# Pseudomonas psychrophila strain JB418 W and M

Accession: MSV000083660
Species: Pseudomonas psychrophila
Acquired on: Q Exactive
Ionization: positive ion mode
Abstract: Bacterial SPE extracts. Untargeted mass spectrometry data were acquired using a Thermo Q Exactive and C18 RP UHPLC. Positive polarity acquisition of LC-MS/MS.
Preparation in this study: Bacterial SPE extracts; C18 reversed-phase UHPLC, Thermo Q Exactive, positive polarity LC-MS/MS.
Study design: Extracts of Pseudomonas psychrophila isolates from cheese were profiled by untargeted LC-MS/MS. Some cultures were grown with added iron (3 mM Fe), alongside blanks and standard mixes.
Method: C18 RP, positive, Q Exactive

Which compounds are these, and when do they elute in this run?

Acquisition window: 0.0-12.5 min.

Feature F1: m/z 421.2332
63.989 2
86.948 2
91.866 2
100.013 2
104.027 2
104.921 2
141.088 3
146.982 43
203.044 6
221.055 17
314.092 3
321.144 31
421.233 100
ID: C18H39NaO7P+; most likely C18H39O7P as [M+Na]+. No structure assigned. Class: Organic phosphoric acids and derivatives. Retention time: 393 s.
Assigned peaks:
421.233 C18H39NaO7P+ (precursor)
321.144 C12H27NaO6P+ loss of C6H12O
221.055 C6H15NaO5P+
203.044 C6H13NaO4P+
146.982 C2H5NaO4P+
141.088 C6H14NaO2+
Chance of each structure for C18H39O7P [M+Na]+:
Tri(butoxyethyl)phosphate, CCCCOCCOP(=O)(OCCOCCCC)OCCOCCCC 17%
not listed 83%

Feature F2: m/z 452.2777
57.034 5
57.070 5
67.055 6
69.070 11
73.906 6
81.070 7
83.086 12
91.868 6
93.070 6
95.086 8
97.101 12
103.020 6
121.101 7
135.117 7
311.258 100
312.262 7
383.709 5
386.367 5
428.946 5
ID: [M+H]+ of LPE 16:1, C21H42NO7P (rule-based lipid annotation). The chain is known only by its carbons and double bonds. Retention time: 342 s.
Assigned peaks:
311.258 C19H35O3+ loss of C2H8NO4P
135.117 C10H15+
121.101 C9H13+
97.101 C7H13+
95.086 C7H11+
93.070 C7H9+
83.086 C6H11+
81.070 C6H9+
69.070 C5H9+
67.055 C5H7+
57.070 C4H9+
57.034 C3H5O+

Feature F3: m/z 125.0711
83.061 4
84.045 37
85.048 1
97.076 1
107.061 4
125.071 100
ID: Composition C6H9N2O+; not identified further. Retention time: 706 s.
Assigned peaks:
125.071 C6H9N2O+ (precursor)
107.061 C6H7N2+ loss of H2O
84.045 C4H6NO+ loss of C2H3N
83.061 C4H7N2+ loss of C2H2O

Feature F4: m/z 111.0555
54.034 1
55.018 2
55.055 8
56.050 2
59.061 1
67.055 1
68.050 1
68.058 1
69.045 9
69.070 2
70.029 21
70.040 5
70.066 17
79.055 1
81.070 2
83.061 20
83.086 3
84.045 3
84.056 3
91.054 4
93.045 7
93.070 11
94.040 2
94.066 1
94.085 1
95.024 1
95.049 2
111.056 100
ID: Composition C5H7N2O+; not identified further. Retention time: 706 s.
Assigned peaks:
111.056 C5H7N2O+ (precursor)
95.024 C4H3N2O+ loss of CH4
93.045 C5H5N2+ loss of H2O
84.045 C4H6NO+ loss of HCN
83.061 C4H7N2+ loss of CO
70.029 C3H4NO+ loss of C2H3N
69.045 C3H5N2+ loss of C2H2O
68.050 C4H6N+ loss of HNCO
56.050 C3H6N+ loss of C2HNO
55.055 C4H7+ loss of CN2O
55.018 C3H3O+ loss of C2H4N2

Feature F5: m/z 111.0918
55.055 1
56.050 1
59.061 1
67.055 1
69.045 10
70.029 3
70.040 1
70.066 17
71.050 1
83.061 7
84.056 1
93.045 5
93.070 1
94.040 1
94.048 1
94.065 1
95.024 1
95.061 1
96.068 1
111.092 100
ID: Composition C6H11N2+; not identified further. Retention time: 708 s.
Assigned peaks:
111.092 C6H11N2+ (precursor)
95.061 C5H7N2+ loss of CH4
94.065 C6H8N+ loss of NH3
83.061 C4H7N2+ loss of C2H4
70.066 C4H8N+ loss of C2H3N
69.045 C3H5N2+ loss of C3H6
56.050 C3H6N+ loss of C3H5N
55.055 C4H7+ loss of C2H4N2

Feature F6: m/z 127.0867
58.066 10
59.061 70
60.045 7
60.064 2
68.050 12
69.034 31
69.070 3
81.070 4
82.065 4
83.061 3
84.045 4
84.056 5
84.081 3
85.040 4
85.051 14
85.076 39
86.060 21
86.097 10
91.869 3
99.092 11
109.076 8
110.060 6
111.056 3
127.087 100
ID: Composition C6H11N2O+; not identified further. Retention time: 709 s.
Assigned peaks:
127.087 C6H11N2O+ (precursor)
111.056 C5H7N2O+ loss of CH4
110.060 C6H8NO+ loss of NH3
109.076 C6H9N2+ loss of H2O
99.092 C5H11N2+ loss of CO
86.060 C4H8NO+ loss of C2H3N
85.076 C4H9N2+ loss of C2H2O
85.040 C3H5N2O+ loss of C3H6
84.081 C5H10N+ loss of HNCO
84.045 C4H6NO+ loss of C2H5N
82.065 C5H8N+ loss of CH3NO
69.070 C5H9+ loss of CH2N2O
69.034 C4H5O+ loss of C2H6N2
68.050 C4H6N+ loss of C2H5NO
60.045 C2H6NO+ loss of C4H5N
59.061 C2H7N2+ loss of C4H4O
58.066 C3H8N+ loss of C3H3NO

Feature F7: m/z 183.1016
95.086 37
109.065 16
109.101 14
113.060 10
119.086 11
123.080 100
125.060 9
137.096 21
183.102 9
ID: Composition C10H15O3+; not identified further. Retention time: 664 s.
Assigned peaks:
183.102 C10H15O3+ (precursor)
137.096 C9H13O+ loss of CH2O2
125.060 C7H9O2+ loss of C3H6O
123.080 C8H11O+ loss of C2H4O2
119.086 C9H11+ loss of CH2O2 + H2O
113.060 C6H9O2+ loss of C4H6O
109.101 C8H13+ loss of C2H2O3
109.065 C7H9O+ loss of C3H6O2
95.086 C7H11+ loss of C3H4O3

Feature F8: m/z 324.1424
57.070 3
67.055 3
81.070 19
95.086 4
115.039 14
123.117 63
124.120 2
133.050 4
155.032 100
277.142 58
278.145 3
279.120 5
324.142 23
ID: C14H23NNaO6+; most likely C14H23NO6 as [M+Na]+. No structure assigned. Class: Fatty Acyls. Retention time: 336 s.
Assigned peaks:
324.142 C14H23NNaO6+ (precursor)
279.120 C13H20NaO5+ loss of CH3NO
155.032 C5H8NaO4+ loss of C9H15NO2
123.117 C9H15+
115.039 C5H7O3+
81.070 C6H9+

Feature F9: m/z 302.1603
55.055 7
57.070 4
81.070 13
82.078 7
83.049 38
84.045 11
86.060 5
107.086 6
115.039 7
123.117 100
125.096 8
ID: Ion formula probably C14H24NO6+. Retention time: 336 s.
Assigned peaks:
125.096 C8H13O+ loss of C6H11NO5
123.117 C9H15+ loss of C5H9NO6
115.039 C5H7O3+ loss of C9H17NO3
107.086 C8H11+ loss of C6H13NO6
86.060 C4H8NO+
84.045 C4H6NO+
83.049 C5H7O+
81.070 C6H9+
57.070 C4H9+
55.055 C4H7+

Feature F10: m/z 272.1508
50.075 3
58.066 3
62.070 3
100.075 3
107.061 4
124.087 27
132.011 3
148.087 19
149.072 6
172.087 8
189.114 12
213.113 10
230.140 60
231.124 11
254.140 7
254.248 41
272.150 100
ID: Composition C14H18N5O+; not identified further. This ion alone may not settle the call. Retention time: 709 s.
Assigned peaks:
272.150 C14H18N5O+ (precursor)
254.140 C14H16N5+ loss of H2O
231.124 C12H15N4O+ loss of C2H3N
230.140 C12H16N5+ loss of C2H2O
213.113 C12H13N4+ loss of C2H5NO
189.114 C10H13N4+ loss of C4H5NO
172.087 C10H10N3+ loss of C4H8N2O
149.072 C8H9N2O+ loss of C6H9N3
148.087 C8H10N3+ loss of C6H8N2O
124.087 C6H10N3+ loss of C8H8N2O
107.061 C6H7N2+ loss of C8H11N3O
100.075 C5H10NO+ loss of C9H8N4
58.066 C3H8N+

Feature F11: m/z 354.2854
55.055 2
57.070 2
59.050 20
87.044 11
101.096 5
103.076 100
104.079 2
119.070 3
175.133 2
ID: C17H40NO6+; most likely C17H36O6 as [M+NH4]+. No structure assigned. Class: Organooxygen compounds. Retention time: 343 s.
Assigned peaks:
103.076 C5H11O2+
101.096 C6H13O+
87.044 C4H7O2+
59.050 C3H7O+
Chance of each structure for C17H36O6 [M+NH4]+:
CCCCOCCOCCOCOCCOCCOCCCC 42%
not listed 58%

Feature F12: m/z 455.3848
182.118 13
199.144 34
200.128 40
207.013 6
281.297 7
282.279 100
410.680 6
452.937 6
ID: C26H51N2O4+; most likely C26H50N2O4 as [M+H]+. No structure assigned. Retention time: 433 s.
Assigned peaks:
282.279 C18H36NO+ loss of C8H15NO3
200.128 C10H18NO3+
199.144 C10H19N2O2+
182.118 C10H16NO2+

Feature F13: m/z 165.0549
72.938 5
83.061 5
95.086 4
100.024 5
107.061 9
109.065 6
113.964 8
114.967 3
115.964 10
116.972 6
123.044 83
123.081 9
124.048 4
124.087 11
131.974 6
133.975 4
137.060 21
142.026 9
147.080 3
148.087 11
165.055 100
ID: Composition C9H9O3+; not identified further. Retention time: 364 s.
Assigned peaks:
165.055 C9H9O3+ (precursor)
137.060 C8H9O2+ loss of CO
123.044 C7H7O2+ loss of C2H2O
109.065 C7H9O+ loss of C2O2

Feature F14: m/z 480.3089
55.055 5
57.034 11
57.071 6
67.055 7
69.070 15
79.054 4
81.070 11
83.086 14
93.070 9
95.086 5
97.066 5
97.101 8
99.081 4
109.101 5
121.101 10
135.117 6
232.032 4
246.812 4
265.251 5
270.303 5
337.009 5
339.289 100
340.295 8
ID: Level 3: LPE 18:1 | C23H46NO7P | [M+H]+. Double-bond position and branching are not determined. Retention time: 377 s.
Assigned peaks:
339.289 C21H39O3+ loss of C2H8NO4P
135.117 C10H15+
121.101 C9H13+
109.101 C8H13+
97.101 C7H13+
97.066 C6H9O+
95.086 C7H11+
93.070 C7H9+
83.086 C6H11+
81.070 C6H9+
79.054 C6H7+
69.070 C5H9+
67.055 C5H7+
57.071 C4H9+
57.034 C3H5O+
55.055 C4H7+

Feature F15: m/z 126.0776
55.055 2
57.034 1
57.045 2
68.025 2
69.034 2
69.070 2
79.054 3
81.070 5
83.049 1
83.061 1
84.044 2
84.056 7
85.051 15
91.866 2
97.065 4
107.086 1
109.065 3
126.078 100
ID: Composition C4H8N5+; not identified further. Class: Triazines. Retention time: 647 s.
Assigned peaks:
126.078 C4H8N5+ (precursor)
84.056 C3H6N3+ loss of CH2N2
57.045 C2H5N2+ loss of C2H3N3
